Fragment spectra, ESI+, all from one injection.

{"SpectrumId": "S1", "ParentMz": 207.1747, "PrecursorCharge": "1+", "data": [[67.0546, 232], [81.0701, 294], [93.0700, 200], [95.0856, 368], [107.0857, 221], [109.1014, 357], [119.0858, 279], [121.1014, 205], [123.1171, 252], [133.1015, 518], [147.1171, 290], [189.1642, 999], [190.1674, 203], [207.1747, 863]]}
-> Composition C14H23O+; not identified further. (p = 1.00). RT 7.0 min.

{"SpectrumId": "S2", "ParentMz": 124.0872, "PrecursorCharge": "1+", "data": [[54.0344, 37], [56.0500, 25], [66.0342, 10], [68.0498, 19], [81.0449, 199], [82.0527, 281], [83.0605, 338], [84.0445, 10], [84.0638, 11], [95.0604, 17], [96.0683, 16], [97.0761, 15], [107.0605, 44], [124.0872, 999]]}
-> Composition C6H10N3+; not identified further. (p = 1.00). RT 7.6 min.

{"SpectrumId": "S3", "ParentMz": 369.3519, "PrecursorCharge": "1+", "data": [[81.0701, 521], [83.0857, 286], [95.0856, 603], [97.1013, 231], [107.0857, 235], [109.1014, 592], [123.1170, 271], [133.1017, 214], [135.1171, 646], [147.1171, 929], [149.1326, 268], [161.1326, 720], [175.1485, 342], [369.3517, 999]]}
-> Composition C27H45+; not identified further. Likely class: Steroids and steroid derivatives. (p = 1.00). RT 7.0 min.

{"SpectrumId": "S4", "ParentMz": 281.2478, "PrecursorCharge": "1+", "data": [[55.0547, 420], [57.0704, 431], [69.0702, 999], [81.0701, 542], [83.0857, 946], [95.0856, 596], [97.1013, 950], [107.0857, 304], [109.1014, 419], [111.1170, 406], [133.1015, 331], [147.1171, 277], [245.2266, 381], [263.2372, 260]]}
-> Composition C18H33O2+; not identified further. (p = 1.00). RT 6.6 min.

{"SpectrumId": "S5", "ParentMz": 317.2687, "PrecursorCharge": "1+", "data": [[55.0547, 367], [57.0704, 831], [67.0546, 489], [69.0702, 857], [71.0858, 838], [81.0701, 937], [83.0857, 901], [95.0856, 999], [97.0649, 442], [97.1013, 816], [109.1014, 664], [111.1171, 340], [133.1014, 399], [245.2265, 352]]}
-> Main product ions: 95.0856 C7H11+, 81.0701 C6H9+. C18H36O4, [M+H]+: 9,10-Dihydroxystearic acid or an isomer (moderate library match). CCCCCCCCC(O)C(O)CCCCCCCC(=O)O Chain isomers are possible. Compound class: Lipids and lipid-like molecules > Fatty Acyls. RT 7.0 min.

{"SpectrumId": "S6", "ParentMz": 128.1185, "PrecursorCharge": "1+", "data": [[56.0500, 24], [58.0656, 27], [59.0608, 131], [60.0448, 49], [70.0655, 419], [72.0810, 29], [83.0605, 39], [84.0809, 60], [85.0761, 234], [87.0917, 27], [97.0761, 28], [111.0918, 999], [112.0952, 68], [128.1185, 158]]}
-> Composition C6H14N3+; not identified further. (p = 1.00). RT 7.7 min.
Structure candidates for C6H13N3 [M+H]+, most likely first: 2-(2-methyl-4,5-dihydroimidazol-1-yl)ethanamine, CC1=NCCN1CCN 0.10; not listed 0.90

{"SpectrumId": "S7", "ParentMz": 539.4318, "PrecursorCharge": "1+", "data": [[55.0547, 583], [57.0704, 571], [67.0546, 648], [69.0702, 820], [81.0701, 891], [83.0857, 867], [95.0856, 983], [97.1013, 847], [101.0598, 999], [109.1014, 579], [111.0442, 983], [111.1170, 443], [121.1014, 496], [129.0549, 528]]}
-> Ion formula probably C32H59O6+. This ion alone may not settle the call. (p = 0.60). RT 6.9 min.

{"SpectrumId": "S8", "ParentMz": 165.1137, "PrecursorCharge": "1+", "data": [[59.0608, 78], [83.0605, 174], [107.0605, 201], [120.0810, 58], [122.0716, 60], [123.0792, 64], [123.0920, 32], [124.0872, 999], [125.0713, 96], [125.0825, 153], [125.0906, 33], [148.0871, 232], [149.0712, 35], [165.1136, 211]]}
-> Assigned ions: 148.0871 C8H10N3+, 124.0872 C6H10N3+. Composition C8H13N4+; not identified further. (p = 1.00). RT 6.8 min.

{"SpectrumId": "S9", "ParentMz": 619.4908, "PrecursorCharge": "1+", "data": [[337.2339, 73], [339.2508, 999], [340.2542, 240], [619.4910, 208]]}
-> Composition C36H68NaO6+; not identified further. This ion alone may not settle the call. (p = 0.90). RT 7.6 min.

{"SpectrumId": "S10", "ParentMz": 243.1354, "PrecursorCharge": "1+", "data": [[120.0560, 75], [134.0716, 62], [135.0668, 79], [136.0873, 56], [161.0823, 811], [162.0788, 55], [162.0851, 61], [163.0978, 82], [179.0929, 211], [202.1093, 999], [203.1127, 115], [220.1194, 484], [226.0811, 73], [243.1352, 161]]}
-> Composition C12H15N6+; not identified further. This ion alone may not settle the call. (p = 0.97). RT 7.7 min.

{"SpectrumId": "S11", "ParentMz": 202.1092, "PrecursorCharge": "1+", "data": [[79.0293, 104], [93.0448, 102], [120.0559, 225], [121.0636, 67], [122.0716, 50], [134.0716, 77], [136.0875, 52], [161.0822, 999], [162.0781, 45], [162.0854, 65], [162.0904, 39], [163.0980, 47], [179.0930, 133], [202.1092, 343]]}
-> Fragment formulas: 161.0822 C8H9N4+, 120.0559 C6H6N3+, 79.0293 C4H3N2+. Composition C10H12N5+; not identified further. (p = 0.99). RT 7.7 min.

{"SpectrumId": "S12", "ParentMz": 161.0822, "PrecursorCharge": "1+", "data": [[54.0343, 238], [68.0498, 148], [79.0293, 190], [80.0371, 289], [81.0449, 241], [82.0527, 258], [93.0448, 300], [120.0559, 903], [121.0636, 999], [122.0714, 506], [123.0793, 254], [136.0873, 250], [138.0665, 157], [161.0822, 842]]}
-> Composition C8H9N4+; not identified further. (p = 1.00). RT 7.8 min.

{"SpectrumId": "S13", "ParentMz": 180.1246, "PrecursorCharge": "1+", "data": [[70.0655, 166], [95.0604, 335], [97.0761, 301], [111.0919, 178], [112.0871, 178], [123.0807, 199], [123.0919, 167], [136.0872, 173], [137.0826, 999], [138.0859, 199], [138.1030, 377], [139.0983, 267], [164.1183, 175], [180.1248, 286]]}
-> Ion formula probably C8H14N5+. (p = 0.58). RT 7.6 min.

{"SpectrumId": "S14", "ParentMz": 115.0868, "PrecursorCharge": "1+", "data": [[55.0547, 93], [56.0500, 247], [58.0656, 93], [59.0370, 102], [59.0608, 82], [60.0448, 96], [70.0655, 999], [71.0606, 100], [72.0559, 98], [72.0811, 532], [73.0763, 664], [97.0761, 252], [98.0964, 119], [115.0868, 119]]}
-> Likely formula C5H10N2O ([M+H]+, ion C5H11N2O+). (p = 0.90). RT 7.3 min.

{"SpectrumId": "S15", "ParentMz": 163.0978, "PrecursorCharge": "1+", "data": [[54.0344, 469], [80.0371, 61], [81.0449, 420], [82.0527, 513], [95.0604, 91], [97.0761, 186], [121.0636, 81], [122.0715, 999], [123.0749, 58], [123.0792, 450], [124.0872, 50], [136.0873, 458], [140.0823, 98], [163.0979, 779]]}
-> Composition C8H11N4+; not identified further. (p = 1.00). RT 7.7 min.

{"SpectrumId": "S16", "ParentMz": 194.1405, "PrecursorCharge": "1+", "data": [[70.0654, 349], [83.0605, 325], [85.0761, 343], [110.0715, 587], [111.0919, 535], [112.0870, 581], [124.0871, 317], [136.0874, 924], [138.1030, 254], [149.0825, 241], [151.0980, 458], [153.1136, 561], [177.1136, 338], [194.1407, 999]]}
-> Main product ions: 136.0874 C7H10N3+, 112.0870 C5H10N3+, 110.0715 C5H8N3+. Composition C9H16N5+; not identified further. (p = 0.99). RT 7.4 min.

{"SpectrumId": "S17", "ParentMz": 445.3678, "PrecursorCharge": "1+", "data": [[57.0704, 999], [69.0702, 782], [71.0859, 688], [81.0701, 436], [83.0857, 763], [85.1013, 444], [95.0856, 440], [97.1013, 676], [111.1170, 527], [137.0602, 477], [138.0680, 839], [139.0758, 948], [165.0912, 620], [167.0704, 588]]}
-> Composition C29H49O3+; not identified further. Likely class: Prenol lipids. (p = 0.92). RT 7.4 min.

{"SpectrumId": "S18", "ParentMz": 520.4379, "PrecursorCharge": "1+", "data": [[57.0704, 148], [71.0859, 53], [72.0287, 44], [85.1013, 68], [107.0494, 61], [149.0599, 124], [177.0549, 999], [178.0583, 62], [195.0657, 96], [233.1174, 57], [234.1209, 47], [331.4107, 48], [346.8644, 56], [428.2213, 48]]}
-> Likely formula C32H54O4 ([M+NH4]+, ion C32H58NO4+). (p = 0.96). RT 7.5 min.

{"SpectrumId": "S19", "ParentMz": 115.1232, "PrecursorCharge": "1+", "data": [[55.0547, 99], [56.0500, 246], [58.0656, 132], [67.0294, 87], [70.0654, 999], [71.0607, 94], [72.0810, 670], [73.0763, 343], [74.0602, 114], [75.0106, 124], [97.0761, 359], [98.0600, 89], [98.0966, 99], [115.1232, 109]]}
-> Fragments: 73.0763 C3H9N2+, 72.0810 C4H10N+, 70.0654 C4H8N+, 56.0500 C3H6N+. Likely formula C6H14N2 ([M+H]+, ion C6H15N2+). (p = 0.95). RT 7.7 min.

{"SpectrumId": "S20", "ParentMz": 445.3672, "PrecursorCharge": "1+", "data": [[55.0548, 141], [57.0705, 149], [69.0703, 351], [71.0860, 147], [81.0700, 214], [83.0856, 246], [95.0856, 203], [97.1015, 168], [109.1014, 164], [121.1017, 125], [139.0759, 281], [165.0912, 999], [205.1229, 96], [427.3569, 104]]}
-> Composition C29H49O3+; not identified further. (p = 1.00). RT 6.9 min.

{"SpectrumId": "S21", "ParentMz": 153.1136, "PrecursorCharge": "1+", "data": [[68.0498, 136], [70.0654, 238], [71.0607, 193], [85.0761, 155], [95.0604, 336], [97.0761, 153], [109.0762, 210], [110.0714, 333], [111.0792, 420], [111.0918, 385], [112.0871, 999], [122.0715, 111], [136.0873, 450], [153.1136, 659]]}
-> Main product ions: 136.0873 C7H10N3+, 112.0871 C5H10N3+, 111.0918 C6H11N2+, 95.0604 C5H7N2+. Composition C7H13N4+; not identified further. (p = 0.98). RT 7.7 min.

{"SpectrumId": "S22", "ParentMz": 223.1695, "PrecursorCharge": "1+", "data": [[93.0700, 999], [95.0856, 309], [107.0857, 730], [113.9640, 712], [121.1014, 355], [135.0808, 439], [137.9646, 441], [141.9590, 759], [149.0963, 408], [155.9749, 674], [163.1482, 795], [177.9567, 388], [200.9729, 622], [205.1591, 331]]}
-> Composition C14H23O2+; not identified further. (p = 0.97). RT 6.8 min.

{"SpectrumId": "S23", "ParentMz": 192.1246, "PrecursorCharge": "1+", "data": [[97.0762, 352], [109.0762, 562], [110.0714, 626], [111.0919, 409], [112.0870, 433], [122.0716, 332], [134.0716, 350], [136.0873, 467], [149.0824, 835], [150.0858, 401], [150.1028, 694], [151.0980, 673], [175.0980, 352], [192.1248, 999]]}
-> Composition C9H14N5+; not identified further. (p = 0.98). RT 7.6 min.

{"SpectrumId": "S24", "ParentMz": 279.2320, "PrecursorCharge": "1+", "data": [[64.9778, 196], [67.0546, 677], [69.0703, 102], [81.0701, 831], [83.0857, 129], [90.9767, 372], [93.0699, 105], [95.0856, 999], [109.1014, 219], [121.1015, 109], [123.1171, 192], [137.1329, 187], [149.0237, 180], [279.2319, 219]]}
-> Composition C18H31O2+; not identified further. Likely class: Fatty Acyls. (p = 1.00). RT 6.8 min.

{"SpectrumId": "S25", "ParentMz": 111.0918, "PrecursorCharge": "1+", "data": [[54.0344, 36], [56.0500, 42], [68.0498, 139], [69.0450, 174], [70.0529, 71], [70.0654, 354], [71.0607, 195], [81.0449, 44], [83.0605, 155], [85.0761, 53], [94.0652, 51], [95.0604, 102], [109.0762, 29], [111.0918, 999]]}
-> Composition C6H11N2+; not identified further. (p = 1.00). RT 7.7 min.

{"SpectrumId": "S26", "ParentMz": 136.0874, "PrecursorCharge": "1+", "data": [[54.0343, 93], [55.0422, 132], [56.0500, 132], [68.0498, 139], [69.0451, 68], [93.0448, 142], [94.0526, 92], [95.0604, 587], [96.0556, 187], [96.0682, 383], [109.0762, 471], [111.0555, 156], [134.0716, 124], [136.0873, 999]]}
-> Fragment formulas: 109.0762 C6H9N2+, 95.0604 C5H7N2+. Composition C7H10N3+; not identified further. (p = 0.94). RT 7.6 min.

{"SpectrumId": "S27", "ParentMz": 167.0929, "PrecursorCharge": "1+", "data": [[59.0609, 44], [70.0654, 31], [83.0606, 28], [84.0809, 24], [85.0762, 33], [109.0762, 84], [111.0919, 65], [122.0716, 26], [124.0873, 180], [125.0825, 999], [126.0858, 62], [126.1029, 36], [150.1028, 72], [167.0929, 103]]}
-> Assigned ions: 125.0825 C5H9N4+, 124.0873 C6H10N3+, 109.0762 C6H9N2+. Likely formula C7H10N4O ([M+H]+, ion C7H11N4O+). Likely class: Organonitrogen compounds. (p = 0.95). RT 7.4 min.
Structure candidates for C7H10N4O [M+H]+, most likely first: CC(=O)Nc1nc(C)nc(C)n1 (in silico) 0.06; CC(=O)Nc1nnc(C)c(C)n1 (in silico) 0.05; N-[6-(methylamino)pyrimidin-4-yl]acetamide, CNc1cc(NC(C)=O)ncn1 0.04; not listed 0.85

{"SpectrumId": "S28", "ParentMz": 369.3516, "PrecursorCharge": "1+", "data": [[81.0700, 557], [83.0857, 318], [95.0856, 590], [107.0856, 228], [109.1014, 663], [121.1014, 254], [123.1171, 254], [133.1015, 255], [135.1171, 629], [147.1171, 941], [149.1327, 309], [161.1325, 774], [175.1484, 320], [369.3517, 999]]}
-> Main product ions: 161.1325 C12H17+, 147.1171 C11H15+, 135.1171 C10H15+, 109.1014 C8H13+, 95.0856 C7H11+, 81.0700 C6H9+. Composition C27H45+; not identified further. Likely class: Steroids and steroid derivatives. (p = 1.00). RT 7.7 min.

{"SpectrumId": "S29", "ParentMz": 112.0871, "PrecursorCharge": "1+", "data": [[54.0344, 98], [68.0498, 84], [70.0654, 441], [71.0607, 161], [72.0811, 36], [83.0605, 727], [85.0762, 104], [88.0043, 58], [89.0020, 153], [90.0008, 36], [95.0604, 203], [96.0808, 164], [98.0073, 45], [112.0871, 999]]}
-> Composition C5H10N3+; not identified further. (p = 1.00). RT 7.1 min.

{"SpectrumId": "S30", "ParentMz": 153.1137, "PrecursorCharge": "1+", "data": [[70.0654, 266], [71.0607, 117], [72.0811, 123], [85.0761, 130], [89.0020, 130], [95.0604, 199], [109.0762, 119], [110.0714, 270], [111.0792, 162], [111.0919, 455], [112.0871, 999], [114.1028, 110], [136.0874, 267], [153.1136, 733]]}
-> Composition C7H13N4+; not identified further. (p = 1.00). RT 7.1 min.

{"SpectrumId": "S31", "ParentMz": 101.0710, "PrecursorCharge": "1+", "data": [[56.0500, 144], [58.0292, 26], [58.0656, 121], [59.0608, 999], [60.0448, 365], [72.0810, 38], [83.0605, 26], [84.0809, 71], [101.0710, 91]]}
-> Composition C4H9N2O+; not identified further. (p = 1.00). RT 7.6 min.

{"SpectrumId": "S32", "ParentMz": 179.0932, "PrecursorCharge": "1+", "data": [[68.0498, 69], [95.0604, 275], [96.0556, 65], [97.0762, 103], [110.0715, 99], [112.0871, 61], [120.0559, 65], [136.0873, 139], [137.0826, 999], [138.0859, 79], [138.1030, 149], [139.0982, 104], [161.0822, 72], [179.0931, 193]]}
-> Composition C8H11N4O+; not identified further. (p = 0.96). RT 7.4 min.

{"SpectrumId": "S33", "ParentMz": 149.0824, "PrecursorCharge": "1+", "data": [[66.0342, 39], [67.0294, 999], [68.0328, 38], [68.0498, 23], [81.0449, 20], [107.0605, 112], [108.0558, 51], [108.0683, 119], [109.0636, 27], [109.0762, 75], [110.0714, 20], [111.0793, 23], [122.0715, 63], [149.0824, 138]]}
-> Composition C7H9N4+; not identified further. (p = 1.00). RT 7.5 min.

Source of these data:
Source: Homo sapiens
Mass spectrometer: Q Exactive
Study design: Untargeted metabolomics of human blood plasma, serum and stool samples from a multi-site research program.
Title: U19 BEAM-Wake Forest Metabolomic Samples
